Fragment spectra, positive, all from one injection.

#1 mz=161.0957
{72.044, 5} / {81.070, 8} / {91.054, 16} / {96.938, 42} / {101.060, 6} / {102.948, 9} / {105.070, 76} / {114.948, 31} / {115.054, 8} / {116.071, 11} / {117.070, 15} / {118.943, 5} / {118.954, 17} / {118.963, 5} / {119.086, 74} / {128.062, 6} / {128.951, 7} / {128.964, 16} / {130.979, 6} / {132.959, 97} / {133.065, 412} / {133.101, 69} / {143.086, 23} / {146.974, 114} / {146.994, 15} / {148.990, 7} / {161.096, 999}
Ion formula C11H13O+; adduct and structure open. Retention time: 27.5 min.
Annotated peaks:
  105.070 = C8H9+ (C3H4O lost)
  119.086 = C9H11+ (C2H2O lost)
  133.065 = C9H9O+ (C2H4 lost)
  133.101 = C10H13+ (CO lost)
  143.086 = C11H11+ (H2O lost)
  161.096 = C11H13O+ (precursor)

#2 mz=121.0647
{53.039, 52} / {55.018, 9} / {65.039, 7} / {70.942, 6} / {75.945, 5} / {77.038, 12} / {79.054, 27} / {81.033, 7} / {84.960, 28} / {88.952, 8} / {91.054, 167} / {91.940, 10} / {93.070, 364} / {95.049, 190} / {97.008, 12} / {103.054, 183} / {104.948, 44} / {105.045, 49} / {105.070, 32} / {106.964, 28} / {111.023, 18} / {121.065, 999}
Ion formula C8H9O+; adduct and structure open. Retention time: 27.7 min.
Annotated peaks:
  53.039 = C4H5+ (C4H4O lost)
  79.054 = C6H7+ (C2H2O lost)
  91.054 = C7H7+ (CH2O lost)
  93.070 = C7H9+ (CO lost)
  95.049 = C6H7O+ (C2H2 lost)
  103.054 = C8H7+ (H2O lost)
  121.065 = C8H9O+ (precursor)

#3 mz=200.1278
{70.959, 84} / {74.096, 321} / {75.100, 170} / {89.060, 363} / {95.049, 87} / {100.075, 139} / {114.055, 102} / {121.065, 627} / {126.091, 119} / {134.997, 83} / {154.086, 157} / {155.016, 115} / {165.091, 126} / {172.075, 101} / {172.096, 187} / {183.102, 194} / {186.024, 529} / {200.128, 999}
Ion formula C10H18NO3+; adduct and structure open. Retention time: 27.7 min.
Annotated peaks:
  89.060 = C4H9O2+
  95.049 = C6H7O+
  121.065 = C8H9O+ (C2H9NO2 lost)
  154.086 = C8H12NO2+ (C2H6O lost)
  165.091 = C10H13O2+ (H2O + NH3 lost)
  172.096 = C8H14NO3+ (C2H4 lost)
  183.102 = C10H15O3+ (NH3 lost)
  200.128 = C10H18NO3+ (precursor)

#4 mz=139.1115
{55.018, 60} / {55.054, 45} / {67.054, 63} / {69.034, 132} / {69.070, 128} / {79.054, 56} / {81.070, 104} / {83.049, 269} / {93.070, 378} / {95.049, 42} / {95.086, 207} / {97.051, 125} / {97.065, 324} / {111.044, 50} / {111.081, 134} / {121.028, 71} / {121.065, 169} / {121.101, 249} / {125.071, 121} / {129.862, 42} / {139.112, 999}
Ion formula C9H15O+; adduct and structure open. Retention time: 27.6 min.
Annotated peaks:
  55.018 = C3H3O+ (C6H12 lost)
  55.054 = C4H7+ (C5H8O lost)
  67.054 = C5H7+ (C4H8O lost)
  69.034 = C4H5O+ (C5H10 lost)
  69.070 = C5H9+ (C4H6O lost)
  79.054 = C6H7+ (C3H8O lost)
  81.070 = C6H9+ (C3H6O lost)
  83.049 = C5H7O+ (C4H8 lost)
  93.070 = C7H9+ (C2H6O lost)
  95.049 = C6H7O+ (C3H8 lost)
  95.086 = C7H11+ (C2H4O lost)
  97.065 = C6H9O+ (C3H6 lost)
  111.081 = C7H11O+ (C2H4 lost)
  121.101 = C9H13+ (H2O lost)
  139.112 = C9H15O+ (precursor)

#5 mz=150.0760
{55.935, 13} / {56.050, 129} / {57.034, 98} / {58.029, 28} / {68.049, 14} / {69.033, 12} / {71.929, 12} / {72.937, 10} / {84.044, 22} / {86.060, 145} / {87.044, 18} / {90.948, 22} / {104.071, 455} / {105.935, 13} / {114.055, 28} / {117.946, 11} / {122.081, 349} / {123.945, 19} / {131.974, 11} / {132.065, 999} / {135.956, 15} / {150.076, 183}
Likely formula C5H11NO4 ([M+H]+, ion C5H12NO4+). Retention time: 27.6 min.
Candidates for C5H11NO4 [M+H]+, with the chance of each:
  N-[1,3-dihydroxy-2-(hydroxymethyl)propan-2-yl]formamide, O=CNC(CO)(CO)CO (17%)
  N-(2,3,4-trihydroxybutyl)formamide, O=CNCC(O)C(O)CO (6%)
  other (77%)
Annotated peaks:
  56.050 = C3H6N+ (C2H6O4 lost)
  57.034 = C3H5O+ (C2H7NO3 lost)
  86.060 = C4H8NO+ (CH2O2 + H2O lost)
  104.071 = C4H10NO2+ (CH2O2 lost)
  122.081 = C4H12NO3+ (CO lost)
  132.065 = C5H10NO3+ (H2O lost)
  150.076 = C5H12NO4+ (precursor)

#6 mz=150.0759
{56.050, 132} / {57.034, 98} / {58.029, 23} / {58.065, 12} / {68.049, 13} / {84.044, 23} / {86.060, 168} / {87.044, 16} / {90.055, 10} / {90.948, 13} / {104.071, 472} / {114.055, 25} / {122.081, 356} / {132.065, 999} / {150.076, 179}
Likely formula C5H11NO4 ([M+H]+, ion C5H12NO4+). Retention time: 27.4 min.
Candidates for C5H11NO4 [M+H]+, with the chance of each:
  N-[1,3-dihydroxy-2-(hydroxymethyl)propan-2-yl]formamide, O=CNC(CO)(CO)CO (16%)
  N-(2,3,4-trihydroxybutyl)formamide, O=CNCC(O)C(O)CO (6%)
  other (78%)
Annotated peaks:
  56.050 = C3H6N+ (C2H6O4 lost)
  57.034 = C3H5O+ (C2H7NO3 lost)
  86.060 = C4H8NO+ (CH2O2 + H2O lost)
  104.071 = C4H10NO2+ (CH2O2 lost)
  122.081 = C4H12NO3+ (CO lost)
  132.065 = C5H10NO3+ (H2O lost)
  150.076 = C5H12NO4+ (precursor)

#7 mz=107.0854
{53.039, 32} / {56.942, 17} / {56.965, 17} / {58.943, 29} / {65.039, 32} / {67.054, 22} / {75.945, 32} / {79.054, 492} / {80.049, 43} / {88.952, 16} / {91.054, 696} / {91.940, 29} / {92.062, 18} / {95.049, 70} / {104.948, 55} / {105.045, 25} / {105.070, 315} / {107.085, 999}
Ion formula C8H11+; adduct and structure open. Retention time: 27.5 min.
Candidates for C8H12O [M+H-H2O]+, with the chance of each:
  2,5-dimethylcyclohexa-2,4-dien-1-ol, CC1=CC=C(C)C(O)C1 (7%)
  1,5-dimethylcyclohexa-2,4-dien-1-ol, CC1=CC=CC(C)(O)C1 (6%)
  1,4-dimethylcyclohexa-2,4-dien-1-ol, CC1=CCC(C)(O)C=C1 (5%)
  other (82%)
Annotated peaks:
  53.039 = C4H5+ (C4H6 lost)
  65.039 = C5H5+ (C3H6 lost)
  79.054 = C6H7+ (C2H4 lost)
  91.054 = C7H7+ (CH4 lost)
  107.085 = C8H11+ (precursor)

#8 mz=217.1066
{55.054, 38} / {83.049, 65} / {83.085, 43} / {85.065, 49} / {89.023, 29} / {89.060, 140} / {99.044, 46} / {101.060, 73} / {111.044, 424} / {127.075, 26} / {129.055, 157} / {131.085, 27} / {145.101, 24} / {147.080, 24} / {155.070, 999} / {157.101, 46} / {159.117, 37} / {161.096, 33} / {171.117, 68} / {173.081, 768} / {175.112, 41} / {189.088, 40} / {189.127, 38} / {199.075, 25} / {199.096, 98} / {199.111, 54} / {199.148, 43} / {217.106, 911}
Ion formula C10H17O5+; adduct and structure open. Retention time: 27.6 min.
Annotated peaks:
  83.049 = C5H7O+
  83.085 = C6H11+
  85.065 = C5H9O+
  89.060 = C4H9O2+
  99.044 = C5H7O2+
  101.060 = C5H9O2+
  111.044 = C6H7O2+
  129.055 = C6H9O3+ (C4H8O2 lost)
  155.070 = C8H11O3+ (C2H6O2 lost)
  173.081 = C8H13O4+ (C2H4O lost)
  199.096 = C10H15O4+ (H2O lost)
  217.106 = C10H17O5+ (precursor)

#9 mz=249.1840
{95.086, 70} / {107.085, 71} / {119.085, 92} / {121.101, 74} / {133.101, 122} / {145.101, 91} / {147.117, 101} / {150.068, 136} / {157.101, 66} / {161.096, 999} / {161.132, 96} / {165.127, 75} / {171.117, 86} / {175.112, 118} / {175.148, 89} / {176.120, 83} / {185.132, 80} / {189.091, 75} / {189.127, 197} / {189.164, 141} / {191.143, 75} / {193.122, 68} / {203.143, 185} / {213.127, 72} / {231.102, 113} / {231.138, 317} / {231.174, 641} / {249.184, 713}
Ion formula C16H25O2+; adduct and structure open. Retention time: 27.4 min.
Annotated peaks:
  95.086 = C7H11+
  107.085 = C8H11+
  119.085 = C9H11+
  121.101 = C9H13+
  133.101 = C10H13+
  145.101 = C11H13+
  147.117 = C11H15+
  150.068 = C9H10O2+•
  161.096 = C11H13O+ (C5H12O lost)
  161.132 = C12H17+ (C4H8O2 lost)
  165.127 = C11H17O+ (C5H8O lost)
  171.117 = C13H15+ (C3H10O2 lost)
  175.112 = C12H15O+ (C4H10O lost)
  175.148 = C13H19+ (C3H6O2 lost)
  185.132 = C14H17+ (C2H8O2 lost)
  189.127 = C13H17O+ (C3H8O lost)
  189.164 = C14H21+ (C2H4O2 lost)
  191.143 = C13H19O+ (C3H6O lost)
  193.122 = C12H17O2+ (C4H8 lost)
  203.143 = C14H19O+ (C2H6O lost)
  231.174 = C16H23O+ (H2O lost)
  249.184 = C16H25O2+ (precursor)

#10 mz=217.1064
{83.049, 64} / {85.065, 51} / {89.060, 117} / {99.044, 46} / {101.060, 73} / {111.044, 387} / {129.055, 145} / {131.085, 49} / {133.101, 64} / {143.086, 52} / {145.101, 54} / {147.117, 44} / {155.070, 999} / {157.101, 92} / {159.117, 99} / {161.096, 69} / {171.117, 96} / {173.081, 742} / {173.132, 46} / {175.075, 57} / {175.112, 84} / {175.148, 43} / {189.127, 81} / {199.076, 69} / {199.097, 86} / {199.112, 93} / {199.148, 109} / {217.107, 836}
Ion formula C10H17O5+; adduct and structure open. Retention time: 27.4 min.
Candidates, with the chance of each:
  Lactone G (AA-DEG), O=C1CCCCC(=O)OCCOCCO1 as [M+H]+ (30%)
  bis(2-hydroxyethyl) hexanedioate, O=C(CCCCC(=O)OCCO)OCCO as [M+H-H2O]+ (10%)
  6-[2-(2-hydroxyethoxy)ethoxy]-6-oxohexanoic acid, O=C(O)CCCCC(=O)OCCOCCO as [M+H-H2O]+ (9%)
  other (51%)
Annotated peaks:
  83.049 = C5H7O+
  85.065 = C5H9O+
  89.060 = C4H9O2+
  99.044 = C5H7O2+
  101.060 = C5H9O2+
  111.044 = C6H7O2+
  129.055 = C6H9O3+ (C4H8O2 lost)
  155.070 = C8H11O3+ (C2H6O2 lost)
  173.081 = C8H13O4+ (C2H4O lost)
  199.097 = C10H15O4+ (H2O lost)
  217.107 = C10H17O5+ (precursor)

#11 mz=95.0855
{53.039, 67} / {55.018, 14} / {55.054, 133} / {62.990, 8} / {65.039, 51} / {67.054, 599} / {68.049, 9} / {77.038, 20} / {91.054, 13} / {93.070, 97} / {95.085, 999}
Ion formula C7H11+; adduct and structure open. Retention time: 27.5 min.
Annotated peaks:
  53.039 = C4H5+ (C3H6 lost)
  55.054 = C4H7+ (C3H4 lost)
  65.039 = C5H5+ (C2H6 lost)
  67.054 = C5H7+ (C2H4 lost)
  95.085 = C7H11+ (precursor)

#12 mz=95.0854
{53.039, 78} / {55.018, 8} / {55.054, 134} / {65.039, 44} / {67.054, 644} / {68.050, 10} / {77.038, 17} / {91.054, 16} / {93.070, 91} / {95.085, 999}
Ion formula C7H11+; adduct and structure open. Retention time: 27.7 min.
Annotated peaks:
  53.039 = C4H5+ (C3H6 lost)
  55.054 = C4H7+ (C3H4 lost)
  65.039 = C5H5+ (C2H6 lost)
  67.054 = C5H7+ (C2H4 lost)
  95.085 = C7H11+ (precursor)

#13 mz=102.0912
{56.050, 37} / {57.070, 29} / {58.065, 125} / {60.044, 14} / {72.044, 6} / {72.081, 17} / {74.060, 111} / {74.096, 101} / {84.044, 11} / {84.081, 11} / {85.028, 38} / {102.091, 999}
Ion formula C5H12NO+; adduct and structure open. Retention time: 27.5 min.
Annotated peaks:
  56.050 = C3H6N+ (C2H6O lost)
  57.070 = C4H9+ (CH3NO lost)
  58.065 = C3H8N+ (C2H4O lost)
  60.044 = C2H6NO+ (C3H6 lost)
  72.044 = C3H6NO+ (C2H6 lost)
  72.081 = C4H10N+ (CH2O lost)
  74.060 = C3H8NO+ (C2H4 lost)
  74.096 = C4H12N+ (CO lost)
  84.081 = C5H10N+ (H2O lost)
  102.091 = C5H12NO+ (precursor)

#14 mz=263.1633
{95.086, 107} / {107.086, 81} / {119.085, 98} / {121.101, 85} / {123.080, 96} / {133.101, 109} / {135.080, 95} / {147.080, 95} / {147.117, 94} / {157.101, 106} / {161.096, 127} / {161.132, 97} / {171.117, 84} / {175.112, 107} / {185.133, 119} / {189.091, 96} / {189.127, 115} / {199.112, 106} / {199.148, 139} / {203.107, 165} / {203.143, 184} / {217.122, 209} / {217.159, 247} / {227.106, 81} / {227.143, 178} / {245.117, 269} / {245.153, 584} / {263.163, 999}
Ion formula C16H23O3+; adduct and structure open. Retention time: 27.4 min.
Annotated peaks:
  95.086 = C7H11+
  107.086 = C8H11+
  119.085 = C9H11+
  121.101 = C9H13+
  123.080 = C8H11O+
  133.101 = C10H13+
  135.080 = C9H11O+
  147.080 = C10H11O+
  147.117 = C11H15+
  157.101 = C12H13+
  161.096 = C11H13O+
  161.132 = C12H17+
  171.117 = C13H15+ (C3H8O3 lost)
  175.112 = C12H15O+ (C4H8O2 lost)
  185.133 = C14H17+ (C2H6O3 lost)
  189.091 = C12H13O2+ (C4H10O lost)
  189.127 = C13H17O+ (C3H6O2 lost)
  199.112 = C14H15O+ (C2H8O2 lost)
  199.148 = C15H19+ (CH2O2 + H2O lost)
  203.107 = C13H15O2+ (C3H8O lost)
  203.143 = C14H19O+ (C2H4O2 lost)
  217.122 = C14H17O2+ (C2H6O lost)
  217.159 = C15H21O+ (CH2O2 lost)
  227.143 = C16H19O+ (2 H2O lost)
  245.153 = C16H21O2+ (H2O lost)
  263.163 = C16H23O3+ (precursor)

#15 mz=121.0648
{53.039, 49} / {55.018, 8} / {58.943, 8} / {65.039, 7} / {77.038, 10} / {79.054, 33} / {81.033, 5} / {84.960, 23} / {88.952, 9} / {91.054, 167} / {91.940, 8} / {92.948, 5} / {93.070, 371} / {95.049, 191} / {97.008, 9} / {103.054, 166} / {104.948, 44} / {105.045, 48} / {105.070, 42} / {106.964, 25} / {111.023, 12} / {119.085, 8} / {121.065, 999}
Ion formula C8H9O+; adduct and structure open. Retention time: 27.5 min.
Annotated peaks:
  53.039 = C4H5+ (C4H4O lost)
  79.054 = C6H7+ (C2H2O lost)
  91.054 = C7H7+ (CH2O lost)
  93.070 = C7H9+ (CO lost)
  95.049 = C6H7O+ (C2H2 lost)
  103.054 = C8H7+ (H2O lost)
  121.065 = C8H9O+ (precursor)

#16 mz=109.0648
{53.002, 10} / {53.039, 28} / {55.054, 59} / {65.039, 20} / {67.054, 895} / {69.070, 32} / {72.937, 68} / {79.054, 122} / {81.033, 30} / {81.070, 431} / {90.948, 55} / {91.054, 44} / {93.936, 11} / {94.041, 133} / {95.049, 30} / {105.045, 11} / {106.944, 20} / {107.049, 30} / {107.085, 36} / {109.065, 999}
Ion formula C7H9O+; adduct and structure open. Retention time: 27.4 min.
Annotated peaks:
  55.054 = C4H7+ (C3H2O lost)
  67.054 = C5H7+ (C2H2O lost)
  79.054 = C6H7+ (CH2O lost)
  81.070 = C6H9+ (CO lost)
  91.054 = C7H7+ (H2O lost)
  94.041 = C6H6O+•
  109.065 = C7H9O+ (precursor)

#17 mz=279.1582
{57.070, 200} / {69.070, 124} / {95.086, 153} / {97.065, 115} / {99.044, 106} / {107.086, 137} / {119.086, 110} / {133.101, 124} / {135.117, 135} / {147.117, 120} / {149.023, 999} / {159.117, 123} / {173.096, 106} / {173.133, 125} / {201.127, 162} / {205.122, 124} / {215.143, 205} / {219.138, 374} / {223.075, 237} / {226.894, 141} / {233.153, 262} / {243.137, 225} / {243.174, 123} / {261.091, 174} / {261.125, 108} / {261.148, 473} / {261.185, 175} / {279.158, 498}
Ion formula C16H23O4+; adduct and structure open. Retention time: 27.5 min.
Annotated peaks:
  57.070 = C4H9+
  69.070 = C5H9+
  95.086 = C7H11+
  97.065 = C6H9O+
  99.044 = C5H7O2+
  107.086 = C8H11+
  119.086 = C9H11+
  133.101 = C10H13+
  135.117 = C10H15+
  147.117 = C11H15+
  149.023 = C8H5O3+
  159.117 = C12H15+
  173.096 = C12H13O+
  173.133 = C13H17+
  201.127 = C14H17O+ (C2H6O3 lost)
  205.122 = C13H17O2+ (C3H6O2 lost)
  215.143 = C15H19O+ (CH2O2 + H2O lost)
  219.138 = C14H19O2+ (C2H4O2 lost)
  233.153 = C15H21O2+ (CH2O2 lost)
  243.137 = C16H19O2+ (2 H2O lost)
  261.148 = C16H21O3+ (H2O lost)
  279.158 = C16H23O4+ (precursor)

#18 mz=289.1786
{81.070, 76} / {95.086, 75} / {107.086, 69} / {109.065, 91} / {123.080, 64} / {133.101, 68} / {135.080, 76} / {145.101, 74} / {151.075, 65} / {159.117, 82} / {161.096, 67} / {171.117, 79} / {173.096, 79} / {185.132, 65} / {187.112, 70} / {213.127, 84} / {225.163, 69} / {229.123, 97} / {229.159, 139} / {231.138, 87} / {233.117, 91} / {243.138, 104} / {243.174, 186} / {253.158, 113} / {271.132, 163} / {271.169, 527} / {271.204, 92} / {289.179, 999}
Ion formula C18H25O3+; adduct and structure open. Retention time: 27.5 min.
Annotated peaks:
  81.070 = C6H9+
  95.086 = C7H11+
  107.086 = C8H11+
  109.065 = C7H9O+
  123.080 = C8H11O+
  133.101 = C10H13+
  135.080 = C9H11O+
  145.101 = C11H13+
  151.075 = C9H11O2+
  159.117 = C12H15+
  161.096 = C11H13O+
  171.117 = C13H15+
  173.096 = C12H13O+
  185.132 = C14H17+
  187.112 = C13H15O+
  213.127 = C15H17O+ (C3H8O2 lost)
  225.163 = C17H21+ (CH2O2 + H2O lost)
  229.123 = C15H17O2+ (C3H8O lost)
  229.159 = C16H21O+ (C2H4O2 lost)
  231.138 = C15H19O2+ (C3H6O lost)
  233.117 = C14H17O3+ (C4H8 lost)
  243.138 = C16H19O2+ (C2H6O lost)
  243.174 = C17H23O+ (CH2O2 lost)
  253.158 = C18H21O+ (2 H2O lost)
  271.169 = C18H23O2+ (H2O lost)
  289.179 = C18H25O3+ (precursor)

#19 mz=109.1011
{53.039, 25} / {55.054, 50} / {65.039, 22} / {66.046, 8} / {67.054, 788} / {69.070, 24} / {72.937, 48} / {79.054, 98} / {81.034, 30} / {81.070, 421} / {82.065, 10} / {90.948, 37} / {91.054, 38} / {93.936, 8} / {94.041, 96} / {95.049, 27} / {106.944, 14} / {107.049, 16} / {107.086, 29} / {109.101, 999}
Ion formula C8H13+; adduct and structure open. Retention time: 27.4 min.
Annotated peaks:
  55.054 = C4H7+ (C4H6 lost)
  67.054 = C5H7+ (C3H6 lost)
  79.054 = C6H7+ (C2H6 lost)
  81.070 = C6H9+ (C2H4 lost)
  109.101 = C8H13+ (precursor)

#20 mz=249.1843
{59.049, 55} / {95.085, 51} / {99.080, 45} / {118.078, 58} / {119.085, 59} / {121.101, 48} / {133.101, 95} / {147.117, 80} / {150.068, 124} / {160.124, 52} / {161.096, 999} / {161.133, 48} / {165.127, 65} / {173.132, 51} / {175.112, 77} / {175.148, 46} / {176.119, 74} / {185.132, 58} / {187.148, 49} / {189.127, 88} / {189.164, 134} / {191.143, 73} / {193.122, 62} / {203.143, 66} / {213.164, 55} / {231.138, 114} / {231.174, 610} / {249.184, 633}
Ion formula C16H25O2+; adduct and structure open. Retention time: 27.6 min.
Annotated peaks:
  59.049 = C3H7O+
  95.085 = C7H11+
  99.080 = C6H11O+
  119.085 = C9H11+
  121.101 = C9H13+
  133.101 = C10H13+
  147.117 = C11H15+
  150.068 = C9H10O2+•
  161.096 = C11H13O+ (C5H12O lost)
  161.133 = C12H17+ (C4H8O2 lost)
  165.127 = C11H17O+ (C5H8O lost)
  173.132 = C13H17+ (C3H8O2 lost)
  175.112 = C12H15O+ (C4H10O lost)
  175.148 = C13H19+ (C3H6O2 lost)
  185.132 = C14H17+ (C2H8O2 lost)
  187.148 = C14H19+ (C2H6O2 lost)
  189.127 = C13H17O+ (C3H8O lost)
  189.164 = C14H21+ (C2H4O2 lost)
  191.143 = C13H19O+ (C3H6O lost)
  193.122 = C12H17O2+ (C4H8 lost)
  203.143 = C14H19O+ (C2H6O lost)
  213.164 = C16H21+ (2 H2O lost)
  231.174 = C16H23O+ (H2O lost)
  249.184 = C16H25O2+ (precursor)

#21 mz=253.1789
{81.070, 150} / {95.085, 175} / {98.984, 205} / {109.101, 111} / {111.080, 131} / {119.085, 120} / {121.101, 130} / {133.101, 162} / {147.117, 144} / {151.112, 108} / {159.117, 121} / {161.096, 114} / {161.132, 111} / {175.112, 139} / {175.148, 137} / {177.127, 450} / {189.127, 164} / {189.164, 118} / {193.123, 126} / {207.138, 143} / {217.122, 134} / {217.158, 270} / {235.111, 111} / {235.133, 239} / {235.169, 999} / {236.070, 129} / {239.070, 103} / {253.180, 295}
Likely formula C15H24O3 ([M+H]+, ion C15H25O3+). Retention time: 27.4 min.
Annotated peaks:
  81.070 = C6H9+
  95.085 = C7H11+
  109.101 = C8H13+
  111.080 = C7H11O+
  119.085 = C9H11+
  121.101 = C9H13+
  133.101 = C10H13+
  147.117 = C11H15+
  151.112 = C10H15O+
  159.117 = C12H15+ (C3H10O3 lost)
  161.132 = C12H17+ (C3H8O3 lost)
  175.112 = C12H15O+ (C3H10O2 lost)
  175.148 = C13H19+ (C2H6O3 lost)
  177.127 = C12H17O+ (C3H8O2 lost)
  189.127 = C13H17O+ (C2H8O2 lost)
  189.164 = C14H21+ (CH2O2 + H2O lost)
  193.123 = C12H17O2+ (C3H8O lost)
  207.138 = C13H19O2+ (C2H6O lost)
  217.158 = C15H21O+ (2 H2O lost)
  235.169 = C15H23O2+ (H2O lost)
  253.180 = C15H25O3+ (precursor)

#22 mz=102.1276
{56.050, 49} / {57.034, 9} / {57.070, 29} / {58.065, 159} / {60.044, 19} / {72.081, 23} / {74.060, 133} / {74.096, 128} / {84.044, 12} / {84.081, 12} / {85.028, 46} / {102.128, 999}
Likely formula C6H15N ([M+H]+, ion C6H16N+). Likely class: Organonitrogen compounds. Retention time: 27.6 min.
Candidates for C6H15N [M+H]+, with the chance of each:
  Triethylamine, CCN(CC)CC (44%)
  other (56%)
Annotated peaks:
  57.070 = C4H9+ (C2H7N lost)
  58.065 = C3H8N+ (C3H8 lost)
  72.081 = C4H10N+ (C2H6 lost)
  74.096 = C4H12N+ (C2H4 lost)
  102.128 = C6H16N+ (precursor)

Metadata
Acquired on: Q Exactive HF
Preparation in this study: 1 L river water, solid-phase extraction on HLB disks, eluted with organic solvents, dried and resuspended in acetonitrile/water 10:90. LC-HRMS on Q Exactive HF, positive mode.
Setting: river, Luxembourg monitoring
Method: LC-HRMS Q Exactive HF, positive mode
Material: river surface water
Extract: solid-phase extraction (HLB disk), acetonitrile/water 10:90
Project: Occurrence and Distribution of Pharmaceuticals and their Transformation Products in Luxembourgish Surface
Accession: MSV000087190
